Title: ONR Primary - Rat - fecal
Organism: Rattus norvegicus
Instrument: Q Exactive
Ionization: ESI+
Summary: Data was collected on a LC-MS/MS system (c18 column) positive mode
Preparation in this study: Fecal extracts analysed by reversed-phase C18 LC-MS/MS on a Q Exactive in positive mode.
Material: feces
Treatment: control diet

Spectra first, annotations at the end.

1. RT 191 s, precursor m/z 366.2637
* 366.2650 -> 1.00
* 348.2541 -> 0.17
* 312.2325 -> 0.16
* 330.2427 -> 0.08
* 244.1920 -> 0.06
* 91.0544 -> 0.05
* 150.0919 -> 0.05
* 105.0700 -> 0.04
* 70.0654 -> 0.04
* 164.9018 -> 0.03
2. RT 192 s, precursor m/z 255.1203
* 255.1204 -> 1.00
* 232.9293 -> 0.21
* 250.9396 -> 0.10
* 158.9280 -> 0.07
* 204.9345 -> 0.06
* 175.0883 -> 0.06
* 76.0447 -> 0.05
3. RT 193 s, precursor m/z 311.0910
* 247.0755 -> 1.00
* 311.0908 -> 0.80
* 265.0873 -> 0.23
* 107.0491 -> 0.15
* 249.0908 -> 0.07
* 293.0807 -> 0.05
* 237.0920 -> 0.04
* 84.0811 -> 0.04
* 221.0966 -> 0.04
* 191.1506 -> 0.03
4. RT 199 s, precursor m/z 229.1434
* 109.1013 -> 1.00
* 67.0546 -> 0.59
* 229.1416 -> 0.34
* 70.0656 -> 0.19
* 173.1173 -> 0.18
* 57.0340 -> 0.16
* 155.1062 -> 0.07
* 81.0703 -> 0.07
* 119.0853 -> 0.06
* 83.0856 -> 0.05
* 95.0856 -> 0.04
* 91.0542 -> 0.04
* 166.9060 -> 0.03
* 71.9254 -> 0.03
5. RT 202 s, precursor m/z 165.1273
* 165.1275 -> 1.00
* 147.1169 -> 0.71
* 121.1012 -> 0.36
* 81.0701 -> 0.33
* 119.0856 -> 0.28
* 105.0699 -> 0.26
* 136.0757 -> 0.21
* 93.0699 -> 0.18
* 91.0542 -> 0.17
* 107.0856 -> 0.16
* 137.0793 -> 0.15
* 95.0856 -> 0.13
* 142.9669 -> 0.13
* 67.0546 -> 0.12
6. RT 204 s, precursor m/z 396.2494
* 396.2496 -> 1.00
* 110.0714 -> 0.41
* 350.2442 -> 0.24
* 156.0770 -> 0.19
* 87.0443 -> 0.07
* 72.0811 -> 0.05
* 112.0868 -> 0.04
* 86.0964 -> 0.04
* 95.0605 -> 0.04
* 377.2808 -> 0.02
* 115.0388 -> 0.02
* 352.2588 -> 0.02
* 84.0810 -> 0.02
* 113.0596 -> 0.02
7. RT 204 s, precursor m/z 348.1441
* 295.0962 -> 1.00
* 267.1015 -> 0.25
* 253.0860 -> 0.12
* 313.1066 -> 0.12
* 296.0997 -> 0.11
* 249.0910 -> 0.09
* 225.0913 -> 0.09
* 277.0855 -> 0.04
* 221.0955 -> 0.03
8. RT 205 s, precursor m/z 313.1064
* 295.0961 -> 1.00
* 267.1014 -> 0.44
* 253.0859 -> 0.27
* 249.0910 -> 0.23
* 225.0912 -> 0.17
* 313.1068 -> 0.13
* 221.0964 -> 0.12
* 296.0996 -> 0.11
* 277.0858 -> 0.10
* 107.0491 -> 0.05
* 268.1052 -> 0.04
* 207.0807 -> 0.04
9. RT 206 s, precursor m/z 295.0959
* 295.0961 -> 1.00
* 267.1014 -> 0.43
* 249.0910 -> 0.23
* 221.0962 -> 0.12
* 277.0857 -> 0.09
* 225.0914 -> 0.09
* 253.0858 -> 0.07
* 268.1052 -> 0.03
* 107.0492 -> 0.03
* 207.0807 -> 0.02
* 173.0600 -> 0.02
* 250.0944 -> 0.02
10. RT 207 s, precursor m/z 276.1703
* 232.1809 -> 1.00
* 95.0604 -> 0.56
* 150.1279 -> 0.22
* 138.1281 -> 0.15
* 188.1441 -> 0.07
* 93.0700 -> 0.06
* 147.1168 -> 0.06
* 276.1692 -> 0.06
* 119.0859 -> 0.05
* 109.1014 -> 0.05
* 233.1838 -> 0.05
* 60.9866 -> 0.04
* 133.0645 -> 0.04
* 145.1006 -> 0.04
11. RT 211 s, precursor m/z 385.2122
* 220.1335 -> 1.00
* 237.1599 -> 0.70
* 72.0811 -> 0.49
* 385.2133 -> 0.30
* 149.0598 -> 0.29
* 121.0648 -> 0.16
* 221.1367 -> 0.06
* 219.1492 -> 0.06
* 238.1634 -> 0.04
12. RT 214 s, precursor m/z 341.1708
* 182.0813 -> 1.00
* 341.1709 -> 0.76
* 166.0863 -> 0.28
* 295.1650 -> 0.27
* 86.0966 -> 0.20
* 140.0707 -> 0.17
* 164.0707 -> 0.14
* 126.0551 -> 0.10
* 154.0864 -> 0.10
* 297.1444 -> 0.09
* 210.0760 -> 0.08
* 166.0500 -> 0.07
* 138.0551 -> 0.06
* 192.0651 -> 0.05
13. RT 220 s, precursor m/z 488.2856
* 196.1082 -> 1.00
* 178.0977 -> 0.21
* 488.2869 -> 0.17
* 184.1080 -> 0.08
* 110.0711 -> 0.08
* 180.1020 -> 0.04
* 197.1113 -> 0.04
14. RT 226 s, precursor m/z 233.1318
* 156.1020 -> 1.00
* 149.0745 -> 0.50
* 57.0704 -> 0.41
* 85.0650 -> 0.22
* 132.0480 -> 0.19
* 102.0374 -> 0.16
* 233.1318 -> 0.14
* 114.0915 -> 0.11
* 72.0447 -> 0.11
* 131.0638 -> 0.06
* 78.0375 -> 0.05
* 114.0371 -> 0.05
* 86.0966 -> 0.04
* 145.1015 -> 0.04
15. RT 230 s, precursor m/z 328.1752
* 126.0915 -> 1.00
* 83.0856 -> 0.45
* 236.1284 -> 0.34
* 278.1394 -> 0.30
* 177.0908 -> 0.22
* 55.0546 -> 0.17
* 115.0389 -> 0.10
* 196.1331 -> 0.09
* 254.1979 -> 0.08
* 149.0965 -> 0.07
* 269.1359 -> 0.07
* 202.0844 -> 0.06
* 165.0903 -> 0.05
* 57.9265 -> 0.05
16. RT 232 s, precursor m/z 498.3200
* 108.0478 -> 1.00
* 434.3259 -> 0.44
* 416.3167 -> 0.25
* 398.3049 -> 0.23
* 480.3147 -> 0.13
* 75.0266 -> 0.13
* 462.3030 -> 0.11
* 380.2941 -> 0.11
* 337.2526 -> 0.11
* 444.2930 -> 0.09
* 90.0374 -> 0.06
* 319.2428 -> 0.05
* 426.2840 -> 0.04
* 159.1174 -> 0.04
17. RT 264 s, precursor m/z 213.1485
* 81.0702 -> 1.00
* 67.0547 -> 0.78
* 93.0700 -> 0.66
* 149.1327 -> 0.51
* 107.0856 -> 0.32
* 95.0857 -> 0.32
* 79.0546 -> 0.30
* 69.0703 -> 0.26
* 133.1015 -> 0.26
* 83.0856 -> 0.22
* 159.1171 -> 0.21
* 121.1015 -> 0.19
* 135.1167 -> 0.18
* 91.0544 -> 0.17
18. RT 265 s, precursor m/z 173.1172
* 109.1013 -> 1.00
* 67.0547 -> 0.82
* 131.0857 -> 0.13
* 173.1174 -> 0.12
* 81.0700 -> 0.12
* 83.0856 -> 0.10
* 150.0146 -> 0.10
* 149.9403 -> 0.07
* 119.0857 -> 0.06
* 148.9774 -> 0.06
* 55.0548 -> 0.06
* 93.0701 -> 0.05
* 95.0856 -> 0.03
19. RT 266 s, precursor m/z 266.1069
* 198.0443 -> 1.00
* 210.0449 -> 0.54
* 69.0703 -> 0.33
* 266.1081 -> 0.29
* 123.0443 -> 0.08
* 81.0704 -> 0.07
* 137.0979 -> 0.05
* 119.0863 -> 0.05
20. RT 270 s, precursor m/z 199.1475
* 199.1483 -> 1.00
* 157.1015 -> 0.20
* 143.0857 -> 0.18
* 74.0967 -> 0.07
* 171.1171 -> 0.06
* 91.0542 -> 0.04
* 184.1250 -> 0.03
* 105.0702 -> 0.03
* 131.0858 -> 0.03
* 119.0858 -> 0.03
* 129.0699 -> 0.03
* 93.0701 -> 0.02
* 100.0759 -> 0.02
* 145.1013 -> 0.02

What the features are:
1 (366.2637): Ion C21H36NO4+, likely [M+H]+ of C21H35NO4; structure open. Estimated probability 0.76.
2 (255.1203): Not annotated.
3 (311.0910): Ion C18H15O5+, likely [M+H]+ of C18H14O5; structure open. Estimated probability 0.94.
4 (229.1434): Formula only (level 4): C12H20O4, [M+H]+.
5 (165.1273): Composition C11H17O+; not identified further. Class: Organooxygen compounds. Estimated probability 1.00.
6 (396.2494): Ion C20H34N3O5+, likely [M+H]+ of C20H33N3O5; structure open. Class: Carboxylic acids and derivatives.
Chance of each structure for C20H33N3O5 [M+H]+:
20% O=C(O)CCCCCCCCCCCCC(=O)NC(Cc1cnc[nH]1)C(=O)O (in silico)
80% none of these
7 (348.1441): Composition C18H22NO6+; not identified further. Estimated probability 0.99.
8 (313.1064): Ion C18H17O5+, likely [M+H]+ of C18H16O5; structure open. Estimated probability 0.90.
9 (295.0959): Composition C18H15O4+; not identified further. Estimated probability 1.00.
10 (276.1703): Composition C15H22N3O2+; not identified further.
Chance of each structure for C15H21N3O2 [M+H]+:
12% CCCCCc1cccn1C(Cc1cnc[nH]1)C(=O)O (in silico)
88% none of these
11 (385.2122): Composition C22H29N2O4+; not identified further. Estimated probability 0.98.
12 (341.1708): Composition C16H25N2O6+; not identified further. Class: Carboxylic acids and derivatives.
13 (488.2856): No confident match or formula.
14 (233.1318): Ion C10H21N2O2S+, likely [M+H]+ of C10H20N2O2S; structure open. Class: Carboxylic acids and derivatives.
Chance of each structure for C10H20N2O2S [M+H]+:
15% CCC(C)C(=O)NCCC(=O)NCCS (in silico)
85% none of these
15 (328.1752): Composition C16H26NO6+; not identified further.
16 (498.3200): Unassigned.
17 (213.1485): Composition C12H21O3+; not identified further.
18 (173.1172): Ion C9H17O3+, likely [M+H]+ of C9H16O3; structure open. Estimated probability 0.96.
19 (266.1069): Ion C11H16N5OS+, likely [M+H]+ of C11H15N5OS; structure open. Class: Imidazopyrimidines. Estimated probability 0.96.
Chance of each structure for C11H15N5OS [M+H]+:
14% CSc1nc(NCC=C(C)C)c2[nH]c(=O)[nH]c2n1 (in silico)
86% none of these
20 (199.1475): Composition C15H19+; not identified further.
